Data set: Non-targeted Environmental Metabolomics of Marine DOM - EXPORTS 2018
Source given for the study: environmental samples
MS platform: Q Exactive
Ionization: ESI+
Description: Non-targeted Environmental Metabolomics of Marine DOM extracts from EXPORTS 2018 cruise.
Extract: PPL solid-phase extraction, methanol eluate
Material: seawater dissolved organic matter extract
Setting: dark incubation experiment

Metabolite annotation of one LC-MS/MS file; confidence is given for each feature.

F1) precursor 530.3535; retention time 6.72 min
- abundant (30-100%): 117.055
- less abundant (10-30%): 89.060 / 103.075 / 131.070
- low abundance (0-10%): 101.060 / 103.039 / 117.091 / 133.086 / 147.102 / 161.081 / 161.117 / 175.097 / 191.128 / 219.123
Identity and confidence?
C24H52NO11+; most likely C24H48O11 as [M+NH4]+. No structure assigned. Likely class: Carboxylic acids and derivatives. Estimated probability 1.00.
Candidates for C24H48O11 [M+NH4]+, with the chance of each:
- COCCOCCOCCOCCOCCOCCOCCOCCOCCC(=O)OC(C)(C)C 9%
- CCCCOCCOCCOCCOCCOCCOCCOCCOCCOCCC(=O)OC 5%
- none of these 86%
Peak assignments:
- m/z 89.060 C4H9O2+
- m/z 101.060 C5H9O2+
- m/z 103.075 C5H11O2+
- m/z 117.055 C5H9O3+
- m/z 131.070 C6H11O3+
- m/z 133.086 C6H13O3+
- m/z 147.102 C7H15O3+
- m/z 161.081 C7H13O4+
- m/z 175.097 C8H15O4+

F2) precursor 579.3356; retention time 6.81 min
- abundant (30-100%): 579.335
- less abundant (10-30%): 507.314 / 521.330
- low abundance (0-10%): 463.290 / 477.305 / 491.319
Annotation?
C26H52NaO12+; most likely C26H52O12 as [M+Na]+. No structure assigned. Likely class: Carboxylic acids and derivatives. This ion alone may not settle the call. Estimated probability 0.93.
Peak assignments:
- m/z 463.290 C23H43O9+
- m/z 477.305 C24H45O9+
- m/z 491.319 C23H48NaO9+
- m/z 507.314 C23H48NaO10+
- m/z 521.330 C24H50NaO10+
- m/z 579.335 C26H52NaO12+ precursor

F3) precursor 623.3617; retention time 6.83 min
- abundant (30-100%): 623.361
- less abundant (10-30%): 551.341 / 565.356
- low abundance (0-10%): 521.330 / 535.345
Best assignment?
C28H56NaO13+; most likely C28H56O13 as [M+Na]+. No structure assigned. Likely class: Carboxylic acids and derivatives. This ion alone may not settle the call. Estimated probability 0.92.
Peak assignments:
- m/z 551.341 C25H52NaO11+
- m/z 565.356 C26H54NaO11+
- m/z 623.361 C28H56NaO13+ precursor

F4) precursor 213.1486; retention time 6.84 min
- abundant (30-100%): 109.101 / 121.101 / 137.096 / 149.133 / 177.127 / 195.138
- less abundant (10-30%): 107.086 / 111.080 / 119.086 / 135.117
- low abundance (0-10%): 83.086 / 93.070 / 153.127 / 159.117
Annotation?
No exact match. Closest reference: Loliolide, CC1(C)CC(O)CC2(C)OC(=O)C=C12 ([M+H]+ 197.1172), shifted by +16.0313 (+CH4). (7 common, 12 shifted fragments) Likely C12H20O3, observed as [M+H]+. The scaffold is a hypothesis.
Peak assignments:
- m/z 93.070 C7H9+
- m/z 107.086 C8H11+
- m/z 109.101 C8H13+
- m/z 111.080 C7H11O+
- m/z 119.086 C9H11+
- m/z 121.101 C9H13+
- m/z 135.117 C10H15+
- m/z 137.096 C9H13O+
- m/z 149.133 C11H17+
- m/z 153.127 C10H17O+
- m/z 159.117 C12H15+
- m/z 177.127 C12H17O+
- m/z 195.138 C12H19O2+

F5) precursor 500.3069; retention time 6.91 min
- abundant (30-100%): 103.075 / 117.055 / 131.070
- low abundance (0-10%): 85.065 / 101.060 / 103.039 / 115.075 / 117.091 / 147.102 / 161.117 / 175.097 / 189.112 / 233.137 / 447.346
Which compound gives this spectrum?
C22H46NO11+; most likely C22H42O11 as [M+NH4]+. No structure assigned. Estimated probability 0.99.
Peak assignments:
- m/z 101.060 C5H9O2+
- m/z 103.075 C5H11O2+
- m/z 117.055 C5H9O3+
- m/z 117.091 C6H13O2+
- m/z 131.070 C6H11O3+
- m/z 147.102 C7H15O3+
- m/z 161.117 C8H17O3+
- m/z 175.097 C8H15O4+
- m/z 189.112 C9H17O4+

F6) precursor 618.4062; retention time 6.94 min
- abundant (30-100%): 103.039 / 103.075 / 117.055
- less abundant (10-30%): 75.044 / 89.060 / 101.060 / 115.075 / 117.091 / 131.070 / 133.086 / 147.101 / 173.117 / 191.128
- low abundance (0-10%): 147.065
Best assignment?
C28H60NO13+; most likely C28H56O13 as [M+NH4]+. No structure assigned. Likely class: Carboxylic acids and derivatives. Estimated probability 0.99.
Peak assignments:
- m/z 75.044 C3H7O2+
- m/z 89.060 C4H9O2+
- m/z 101.060 C5H9O2+
- m/z 103.039 C4H7O3+
- m/z 103.075 C5H11O2+
- m/z 115.075 C6H11O2+
- m/z 117.055 C5H9O3+
- m/z 117.091 C6H13O2+
- m/z 131.070 C6H11O3+
- m/z 133.086 C6H13O3+
- m/z 147.065 C6H11O4+
- m/z 147.101 C7H15O3+
- m/z 173.117 C9H17O3+
- m/z 191.128 C9H19O4+

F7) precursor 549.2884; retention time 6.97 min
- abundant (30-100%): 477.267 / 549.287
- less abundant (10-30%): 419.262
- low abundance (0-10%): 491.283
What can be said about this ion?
C24H46NaO12+; most likely C24H46O12 as [M+Na]+. No structure assigned. This ion alone may not settle the call. Estimated probability 0.92.
Peak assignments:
- m/z 419.262 C19H40NaO8+
- m/z 477.267 C21H42NaO10+
- m/z 491.283 C22H44NaO10+
- m/z 549.287 C24H46NaO12+ precursor

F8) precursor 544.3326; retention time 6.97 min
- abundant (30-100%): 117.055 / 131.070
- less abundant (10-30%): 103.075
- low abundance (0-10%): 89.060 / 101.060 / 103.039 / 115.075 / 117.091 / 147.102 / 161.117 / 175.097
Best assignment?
C24H50NO12+; most likely C24H46O12 as [M+NH4]+. No structure assigned. Estimated probability 0.97.
Peak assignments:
- m/z 89.060 C4H9O2+
- m/z 101.060 C5H9O2+
- m/z 103.075 C5H11O2+
- m/z 117.055 C5H9O3+
- m/z 131.070 C6H11O3+
- m/z 147.102 C7H15O3+
- m/z 175.097 C8H15O4+

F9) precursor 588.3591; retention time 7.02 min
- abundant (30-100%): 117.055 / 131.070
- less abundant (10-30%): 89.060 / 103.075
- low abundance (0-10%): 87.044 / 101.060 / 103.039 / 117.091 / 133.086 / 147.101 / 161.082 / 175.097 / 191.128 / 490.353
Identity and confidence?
C26H54NO13+; most likely C26H50O13 as [M+NH4]+. No structure assigned. Likely class: Carboxylic acids and derivatives. Estimated probability 0.95.
Candidates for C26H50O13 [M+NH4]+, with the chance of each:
- CCOC(=O)CCOCCOCCOCCOCCOCCOCCOCCOCCOCCC(=O)OCC 13%
- COC(=O)CCOCCOCCOCCOCCOCCOCCOCCOCCOCC(=O)OC(C)(C)C 9%
- none of these 78%
Peak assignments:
- m/z 89.060 C4H9O2+
- m/z 101.060 C5H9O2+
- m/z 103.039 C4H7O3+
- m/z 103.075 C5H11O2+
- m/z 117.055 C5H9O3+
- m/z 117.091 C6H13O2+
- m/z 131.070 C6H11O3+
- m/z 133.086 C6H13O3+
- m/z 147.101 C7H15O3+
- m/z 161.082 C7H13O4+
- m/z 175.097 C8H15O4+

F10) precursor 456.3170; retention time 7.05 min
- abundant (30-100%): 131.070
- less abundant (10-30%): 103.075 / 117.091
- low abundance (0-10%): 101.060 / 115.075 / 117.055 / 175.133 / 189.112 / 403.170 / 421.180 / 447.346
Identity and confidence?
C21H46NO9+; most likely C21H42O9 as [M+NH4]+. No structure assigned. Likely class: Organooxygen compounds. Estimated probability 0.98.
Candidates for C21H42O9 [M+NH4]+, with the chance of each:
- CC(O)COC(C)COC(C)COC(C)COC(C)COC(C)COC(C)C(=O)O (in silico) 19%
- CC(O)COC(C)COC(C)COC(C)COC(C)COC(C)COCCC(=O)O 8%
- none of these 73%
Peak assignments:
- m/z 103.075 C5H11O2+
- m/z 117.055 C5H9O3+
- m/z 117.091 C6H13O2+
- m/z 131.070 C6H11O3+
- m/z 175.133 C9H19O3+
- m/z 189.112 C9H17O4+

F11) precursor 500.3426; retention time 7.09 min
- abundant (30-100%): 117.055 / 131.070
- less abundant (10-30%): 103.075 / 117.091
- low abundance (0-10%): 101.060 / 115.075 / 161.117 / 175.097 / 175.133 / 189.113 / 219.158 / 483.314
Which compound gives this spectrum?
C23H50NO10+; most likely C23H46O10 as [M+NH4]+. No structure assigned. Estimated probability 0.93.
Peak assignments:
- m/z 101.060 C5H9O2+
- m/z 103.075 C5H11O2+
- m/z 115.075 C6H11O2+
- m/z 117.055 C5H9O3+
- m/z 117.091 C6H13O2+
- m/z 131.070 C6H11O3+
- m/z 161.117 C8H17O3+
- m/z 175.097 C8H15O4+
- m/z 189.113 C9H17O4+

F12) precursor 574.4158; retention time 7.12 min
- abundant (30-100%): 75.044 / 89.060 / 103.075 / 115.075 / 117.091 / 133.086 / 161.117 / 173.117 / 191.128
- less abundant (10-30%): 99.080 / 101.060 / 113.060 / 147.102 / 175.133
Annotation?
C27H60NO11+; most likely C27H56O11 as [M+NH4]+. No structure assigned. Likely class: Organooxygen compounds. Estimated probability 0.97.
Peak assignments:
- m/z 75.044 C3H7O2+
- m/z 89.060 C4H9O2+
- m/z 99.080 C6H11O+
- m/z 101.060 C5H9O2+
- m/z 103.075 C5H11O2+
- m/z 113.060 C6H9O2+
- m/z 115.075 C6H11O2+
- m/z 117.091 C6H13O2+
- m/z 133.086 C6H13O3+
- m/z 147.102 C7H15O3+
- m/z 161.117 C8H17O3+
- m/z 173.117 C9H17O3+
- m/z 175.133 C9H19O3+
- m/z 191.128 C9H19O4+

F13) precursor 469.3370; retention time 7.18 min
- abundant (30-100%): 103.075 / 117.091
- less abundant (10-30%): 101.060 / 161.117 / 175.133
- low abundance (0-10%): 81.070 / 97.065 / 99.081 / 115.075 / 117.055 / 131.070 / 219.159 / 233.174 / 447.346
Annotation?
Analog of PPG (7) (CC(O)COC(C)COC(C)COC(C)COC(C)COC(C)COC(C)CO); mass difference +44.0262, +C2H4O. (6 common, 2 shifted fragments) That gives C23H48O9 ([M+H]+). The formula is firmer than the structure.
Peak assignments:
- m/z 99.081 C6H11O+
- m/z 101.060 C5H9O2+
- m/z 103.075 C5H11O2+
- m/z 115.075 C6H11O2+
- m/z 117.091 C6H13O2+
- m/z 161.117 C8H17O3+
- m/z 175.133 C9H19O3+
- m/z 219.159 C11H23O4+
- m/z 233.174 C12H25O4+

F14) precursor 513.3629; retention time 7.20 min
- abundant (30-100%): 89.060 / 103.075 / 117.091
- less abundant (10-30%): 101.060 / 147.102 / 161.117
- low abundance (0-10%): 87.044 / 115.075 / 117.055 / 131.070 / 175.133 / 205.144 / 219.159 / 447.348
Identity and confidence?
C25H53O10+; most likely C25H52O10 as [M+H]+. No structure assigned. Estimated probability 0.94.
Peak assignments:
- m/z 87.044 C4H7O2+
- m/z 89.060 C4H9O2+
- m/z 101.060 C5H9O2+
- m/z 103.075 C5H11O2+
- m/z 115.075 C6H11O2+
- m/z 117.091 C6H13O2+
- m/z 147.102 C7H15O3+
- m/z 161.117 C8H17O3+
- m/z 175.133 C9H19O3+
- m/z 205.144 C10H21O4+
- m/z 219.159 C11H23O4+

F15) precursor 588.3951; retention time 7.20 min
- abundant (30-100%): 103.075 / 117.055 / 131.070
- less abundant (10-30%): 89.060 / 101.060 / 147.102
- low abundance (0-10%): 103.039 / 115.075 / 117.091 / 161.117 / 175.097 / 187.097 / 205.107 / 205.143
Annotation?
C27H58NO12+; most likely C27H54O12 as [M+NH4]+. No structure assigned. Likely class: Carboxylic acids and derivatives. Estimated probability 0.98.
Candidates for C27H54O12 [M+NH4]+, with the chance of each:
- CCOCCOCCOCCOCCOCCOCCOCCOCCOCCOCCC(=O)OC(C)(C)C 4%
- CCCCCCOCCOCCOCCOCCOCCOCCOCCOCCOCCOCC(=O)OC 4%
- CCC(C)COCCOCCOCCOCCOCCOCCOCCOCCOCCOCCC(=O)OC 3%
- CCCCOCCOCCOCCOCCOCCOCCOCCOCCOCCOCCC(=O)OCC 3%
- none of these 86%
Peak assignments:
- m/z 89.060 C4H9O2+
- m/z 101.060 C5H9O2+
- m/z 103.039 C4H7O3+
- m/z 103.075 C5H11O2+
- m/z 115.075 C6H11O2+
- m/z 117.055 C5H9O3+
- m/z 117.091 C6H13O2+
- m/z 131.070 C6H11O3+
- m/z 147.102 C7H15O3+
- m/z 161.117 C8H17O3+
- m/z 175.097 C8H15O4+
- m/z 187.097 C9H15O4+
- m/z 205.143 C10H21O4+

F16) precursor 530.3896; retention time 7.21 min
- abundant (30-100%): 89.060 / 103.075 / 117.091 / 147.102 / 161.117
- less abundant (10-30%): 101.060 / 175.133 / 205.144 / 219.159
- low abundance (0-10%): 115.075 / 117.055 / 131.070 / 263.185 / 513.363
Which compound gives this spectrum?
C25H56NO10+; most likely C25H52O10 as [M+NH4]+. No structure assigned. Likely class: Organooxygen compounds. Estimated probability 0.97.
Peak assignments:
- m/z 89.060 C4H9O2+
- m/z 101.060 C5H9O2+
- m/z 103.075 C5H11O2+
- m/z 115.075 C6H11O2+
- m/z 117.055 C5H9O3+
- m/z 117.091 C6H13O2+
- m/z 131.070 C6H11O3+
- m/z 147.102 C7H15O3+
- m/z 161.117 C8H17O3+
- m/z 175.133 C9H19O3+
- m/z 205.144 C10H21O4+
- m/z 219.159 C11H23O4+
- m/z 513.363 C25H53O10+

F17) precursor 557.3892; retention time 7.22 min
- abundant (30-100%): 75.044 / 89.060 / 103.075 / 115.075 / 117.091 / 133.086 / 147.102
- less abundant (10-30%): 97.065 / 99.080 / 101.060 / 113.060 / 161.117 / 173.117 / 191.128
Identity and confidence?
C27H57O11+; most likely C27H56O11 as [M+H]+. No structure assigned. Likely class: Organooxygen compounds. Estimated probability 0.92.
Peak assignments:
- m/z 75.044 C3H7O2+
- m/z 89.060 C4H9O2+
- m/z 97.065 C6H9O+
- m/z 99.080 C6H11O+
- m/z 101.060 C5H9O2+
- m/z 103.075 C5H11O2+
- m/z 113.060 C6H9O2+
- m/z 115.075 C6H11O2+
- m/z 117.091 C6H13O2+
- m/z 133.086 C6H13O3+
- m/z 147.102 C7H15O3+
- m/z 161.117 C8H17O3+
- m/z 173.117 C9H17O3+
- m/z 191.128 C9H19O4+

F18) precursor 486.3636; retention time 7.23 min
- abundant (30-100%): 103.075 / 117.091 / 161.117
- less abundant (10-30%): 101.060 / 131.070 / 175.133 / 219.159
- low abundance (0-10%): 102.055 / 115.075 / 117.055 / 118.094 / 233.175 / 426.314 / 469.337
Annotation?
C23H52NO9+; most likely C23H48O9 as [M+NH4]+. No structure assigned. Estimated probability 0.99.
Peak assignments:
- m/z 101.060 C5H9O2+
- m/z 103.075 C5H11O2+
- m/z 115.075 C6H11O2+
- m/z 117.055 C5H9O3+
- m/z 117.091 C6H13O2+
- m/z 131.070 C6H11O3+
- m/z 161.117 C8H17O3+
- m/z 175.133 C9H19O3+
- m/z 219.159 C11H23O4+
- m/z 233.175 C12H25O4+
- m/z 469.337 C23H49O9+

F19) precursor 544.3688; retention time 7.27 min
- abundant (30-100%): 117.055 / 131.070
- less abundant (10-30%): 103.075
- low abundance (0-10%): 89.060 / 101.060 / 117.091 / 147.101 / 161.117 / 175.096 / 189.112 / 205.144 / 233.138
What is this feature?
C25H54NO11+; most likely C25H50O11 as [M+NH4]+. No structure assigned. Estimated probability 0.99.
Peak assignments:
- m/z 89.060 C4H9O2+
- m/z 103.075 C5H11O2+
- m/z 117.055 C5H9O3+
- m/z 131.070 C6H11O3+
- m/z 147.101 C7H15O3+
- m/z 161.117 C8H17O3+
- m/z 175.096 C8H15O4+

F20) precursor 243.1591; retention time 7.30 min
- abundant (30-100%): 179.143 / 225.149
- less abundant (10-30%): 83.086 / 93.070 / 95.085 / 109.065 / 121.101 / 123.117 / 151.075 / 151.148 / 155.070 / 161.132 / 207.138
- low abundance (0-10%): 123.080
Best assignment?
C13H23O4+; most likely C13H22O4 as [M+H]+. No structure assigned. Estimated probability 0.96.
Peak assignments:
- m/z 83.086 C6H11+
- m/z 93.070 C7H9+
- m/z 95.085 C7H11+
- m/z 109.065 C7H9O+
- m/z 121.101 C9H13+
- m/z 123.080 C8H11O+
- m/z 123.117 C9H15+
- m/z 151.148 C11H19+
- m/z 155.070 C8H11O3+
- m/z 161.132 C12H17+
- m/z 179.143 C12H19O+
- m/z 207.138 C13H19O2+
- m/z 225.149 C13H21O3+

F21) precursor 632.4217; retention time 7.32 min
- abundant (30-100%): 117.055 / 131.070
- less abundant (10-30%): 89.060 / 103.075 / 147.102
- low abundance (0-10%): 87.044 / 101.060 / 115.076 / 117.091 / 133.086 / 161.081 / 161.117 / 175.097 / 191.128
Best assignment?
C29H62NO13+; most likely C29H58O13 as [M+NH4]+. No structure assigned. Likely class: Carboxylic acids and derivatives. Estimated probability 0.93.
Peak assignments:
- m/z 89.060 C4H9O2+
- m/z 101.060 C5H9O2+
- m/z 103.075 C5H11O2+
- m/z 117.055 C5H9O3+
- m/z 131.070 C6H11O3+
- m/z 133.086 C6H13O3+
- m/z 147.102 C7H15O3+
- m/z 175.097 C8H15O4+
- m/z 191.128 C9H19O4+

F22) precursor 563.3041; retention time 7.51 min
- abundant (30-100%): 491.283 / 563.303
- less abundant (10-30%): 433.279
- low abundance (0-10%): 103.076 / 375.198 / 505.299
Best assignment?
C25H48NaO12+; most likely C25H48O12 as [M+Na]+. No structure assigned. Estimated probability 0.94.
Candidates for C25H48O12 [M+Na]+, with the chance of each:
- CCCCCC(=O)OCCOCCOCCOCCOCCOCCOCCOCCOCCC(=O)O 21%
- none of these 79%
Peak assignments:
- m/z 433.279 C20H42NaO8+
- m/z 491.283 C22H44NaO10+
- m/z 505.299 C23H46NaO10+
- m/z 563.303 C25H48NaO12+ precursor

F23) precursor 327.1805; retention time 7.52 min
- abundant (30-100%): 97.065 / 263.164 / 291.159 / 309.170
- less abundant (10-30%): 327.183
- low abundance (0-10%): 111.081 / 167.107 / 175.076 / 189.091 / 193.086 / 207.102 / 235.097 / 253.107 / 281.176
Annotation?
Composition C17H27O6+; not identified further. Estimated probability 0.99.
Peak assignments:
- m/z 97.065 C6H9O+
- m/z 167.107 C10H15O2+
- m/z 193.086 C11H13O3+
- m/z 207.102 C12H15O3+
- m/z 253.107 C13H17O5+
- m/z 263.164 C16H23O3+
- m/z 281.176 C16H25O4+
- m/z 291.159 C17H23O4+
- m/z 309.170 C17H25O5+
- m/z 327.183 C17H27O6+ precursor

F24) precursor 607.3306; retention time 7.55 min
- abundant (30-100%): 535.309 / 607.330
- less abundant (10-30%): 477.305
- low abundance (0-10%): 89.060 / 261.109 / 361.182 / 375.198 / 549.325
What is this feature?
C27H52NaO13+; most likely C27H52O13 as [M+Na]+. No structure assigned. This ion alone may not settle the call. Estimated probability 0.93.
Peak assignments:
- m/z 535.309 C24H48NaO11+
- m/z 549.325 C25H50NaO11+
- m/z 607.330 C27H52NaO13+ precursor

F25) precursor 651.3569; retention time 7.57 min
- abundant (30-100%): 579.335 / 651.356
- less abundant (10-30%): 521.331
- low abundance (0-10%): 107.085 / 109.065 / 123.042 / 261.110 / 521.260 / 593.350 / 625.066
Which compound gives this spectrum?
C29H56NaO14+; most likely C29H56O14 as [M+Na]+. No structure assigned. Likely class: Carboxylic acids and derivatives. This ion alone may not settle the call. Estimated probability 0.93.
Peak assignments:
- m/z 579.335 C26H52NaO12+
- m/z 593.350 C27H54NaO12+
- m/z 651.356 C29H56NaO14+ precursor

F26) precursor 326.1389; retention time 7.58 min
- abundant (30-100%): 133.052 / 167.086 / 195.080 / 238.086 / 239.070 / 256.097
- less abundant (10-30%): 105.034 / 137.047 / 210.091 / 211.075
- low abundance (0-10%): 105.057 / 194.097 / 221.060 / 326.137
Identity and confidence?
Composition C19H20NO4+; not identified further. Estimated probability 0.99.
Peak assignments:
- m/z 105.034 C7H5O+
- m/z 133.052 C8H7NO+•
- m/z 137.047 C7H7NO2+•
- m/z 167.086 C13H11+
- m/z 194.097 C14H12N+
- m/z 195.080 C14H11O+
- m/z 210.091 C14H12NO+
- m/z 211.075 C14H11O2+
- m/z 221.060 C15H9O2+
- m/z 238.086 C15H12NO2+
- m/z 239.070 C15H11O3+
- m/z 256.097 C15H14NO3+
- m/z 326.137 C19H20NO4+ precursor

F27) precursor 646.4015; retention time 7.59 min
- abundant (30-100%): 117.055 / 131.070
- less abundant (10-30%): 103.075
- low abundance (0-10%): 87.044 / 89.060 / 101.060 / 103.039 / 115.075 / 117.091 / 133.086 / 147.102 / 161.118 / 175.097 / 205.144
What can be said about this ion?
C29H60NO14+; most likely C29H56O14 as [M+NH4]+. No structure assigned. Likely class: Carboxylic acids and derivatives. Estimated probability 0.99.
Candidates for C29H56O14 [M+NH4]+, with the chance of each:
- CCOC(=O)CCOCCOCCOCCOCCOCCOCCOCCOCCOCCOCC(=O)OC(C)(C)C 8%
- COC(=O)CCOCCOCCOCCOCCOCCOCCOCCOCCOCCOCCC(=O)OC(C)(C)C 4%
- none of these 88%
Peak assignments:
- m/z 89.060 C4H9O2+
- m/z 101.060 C5H9O2+
- m/z 103.039 C4H7O3+
- m/z 103.075 C5H11O2+
- m/z 117.055 C5H9O3+
- m/z 131.070 C6H11O3+
- m/z 133.086 C6H13O3+
- m/z 147.102 C7H15O3+
- m/z 175.097 C8H15O4+

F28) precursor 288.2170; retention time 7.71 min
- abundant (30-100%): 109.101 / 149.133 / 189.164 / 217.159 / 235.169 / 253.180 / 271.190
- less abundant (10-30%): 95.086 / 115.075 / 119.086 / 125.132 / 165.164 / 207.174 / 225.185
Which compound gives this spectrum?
C15H30NO4+; most likely C15H26O4 as [M+NH4]+. No structure assigned. Estimated probability 0.98.
Peak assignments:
- m/z 95.086 C7H11+
- m/z 109.101 C8H13+
- m/z 115.075 C6H11O2+
- m/z 119.086 C9H11+
- m/z 125.132 C9H17+
- m/z 149.133 C11H17+
- m/z 165.164 C12H21+
- m/z 189.164 C14H21+
- m/z 207.174 C14H23O+
- m/z 217.159 C15H21O+
- m/z 225.185 C14H25O2+
- m/z 235.169 C15H23O2+
- m/z 253.180 C15H25O3+
- m/z 271.190 C15H27O4+

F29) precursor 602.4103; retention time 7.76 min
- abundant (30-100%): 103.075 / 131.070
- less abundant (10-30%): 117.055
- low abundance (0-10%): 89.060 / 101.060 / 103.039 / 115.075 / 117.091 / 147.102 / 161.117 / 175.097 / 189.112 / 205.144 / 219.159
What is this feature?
C28H60NO12+; most likely C28H56O12 as [M+NH4]+. No structure assigned. Estimated probability 0.93.
Peak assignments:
- m/z 101.060 C5H9O2+
- m/z 103.075 C5H11O2+
- m/z 117.055 C5H9O3+
- m/z 117.091 C6H13O2+
- m/z 131.070 C6H11O3+
- m/z 147.102 C7H15O3+
- m/z 161.117 C8H17O3+
- m/z 175.097 C8H15O4+
- m/z 189.112 C9H17O4+

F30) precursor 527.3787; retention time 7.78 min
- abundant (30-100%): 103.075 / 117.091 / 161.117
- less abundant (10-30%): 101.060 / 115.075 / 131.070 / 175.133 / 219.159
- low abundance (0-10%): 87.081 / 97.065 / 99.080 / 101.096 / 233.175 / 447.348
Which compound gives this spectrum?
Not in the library, but it fragments like PPG (8) (CC(O)COC(C)COC(C)COC(C)COC(C)COC(C)COC(C)COC(C)CO) offset by +44.0262 = +C2H4O. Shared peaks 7, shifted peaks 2. So [M+H]+ of C26H54O10. The formula is firmer than the structure.
Peak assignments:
- m/z 99.080 C6H11O+
- m/z 101.060 C5H9O2+
- m/z 101.096 C6H13O+
- m/z 103.075 C5H11O2+
- m/z 115.075 C6H11O2+
- m/z 117.091 C6H13O2+
- m/z 161.117 C8H17O3+
- m/z 175.133 C9H19O3+
- m/z 219.159 C11H23O4+
- m/z 233.175 C12H25O4+

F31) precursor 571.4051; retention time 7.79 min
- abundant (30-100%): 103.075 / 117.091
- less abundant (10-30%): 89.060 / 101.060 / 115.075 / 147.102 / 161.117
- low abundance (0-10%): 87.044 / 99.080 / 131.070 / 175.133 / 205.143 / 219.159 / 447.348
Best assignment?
C28H59O11+; most likely C28H58O11 as [M+H]+. No structure assigned. Likely class: Organooxygen compounds. Estimated probability 0.93.
Candidates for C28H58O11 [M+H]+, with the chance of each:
- COCC(O)COC(C)COC(C)COC(C)COC(C)COC(C)COC(C)COC(C)COC(C)CO 9%
- CC(CO)OCC(C)OCC(C)OCC(C)OCC(C)OCC(C)OCC(C)OCC(C)OCCOCCO (in silico) 4%
- none of these 87%
Peak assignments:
- m/z 87.044 C4H7O2+
- m/z 89.060 C4H9O2+
- m/z 99.080 C6H11O+
- m/z 101.060 C5H9O2+
- m/z 103.075 C5H11O2+
- m/z 115.075 C6H11O2+
- m/z 117.091 C6H13O2+
- m/z 131.070 C6H11O3+
- m/z 147.102 C7H15O3+
- m/z 161.117 C8H17O3+
- m/z 175.133 C9H19O3+
- m/z 205.143 C10H21O4+
- m/z 219.159 C11H23O4+

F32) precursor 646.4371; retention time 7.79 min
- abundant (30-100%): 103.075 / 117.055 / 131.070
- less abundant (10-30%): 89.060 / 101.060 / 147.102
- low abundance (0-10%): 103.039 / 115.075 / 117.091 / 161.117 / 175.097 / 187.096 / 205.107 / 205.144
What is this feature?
C30H64NO13+; most likely C30H60O13 as [M+NH4]+. No structure assigned. Likely class: Carboxylic acids and derivatives. Estimated probability 0.97.
Peak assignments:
- m/z 89.060 C4H9O2+
- m/z 101.060 C5H9O2+
- m/z 103.039 C4H7O3+
- m/z 103.075 C5H11O2+
- m/z 117.055 C5H9O3+
- m/z 117.091 C6H13O2+
- m/z 131.070 C6H11O3+
- m/z 147.102 C7H15O3+
- m/z 161.117 C8H17O3+
- m/z 175.097 C8H15O4+
- m/z 205.144 C10H21O4+

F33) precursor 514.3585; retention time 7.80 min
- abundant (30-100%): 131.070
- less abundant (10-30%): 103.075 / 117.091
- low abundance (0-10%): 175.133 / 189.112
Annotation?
C24H52NO10+; most likely C24H48O10 as [M+NH4]+. No structure assigned. Likely class: Organooxygen compounds. Estimated probability 0.98.
Candidates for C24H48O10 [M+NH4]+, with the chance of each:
- CC(O)COC(C)COC(C)COC(C)COC(C)COC(C)COC(C)COC(C)C(=O)O (in silico) 13%
- CC(O)COC(C)COC(C)COC(C)COC(C)COC(C)COC(C)COCCC(=O)O 10%
- CC(O)COC(C)COC(C)COC(C)C(=O)OC(C)COC(C)COC(C)COC(C)CO 4%
- none of these 73%
Peak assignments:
- m/z 103.075 C5H11O2+
- m/z 117.091 C6H13O2+
- m/z 131.070 C6H11O3+
- m/z 189.112 C9H17O4+
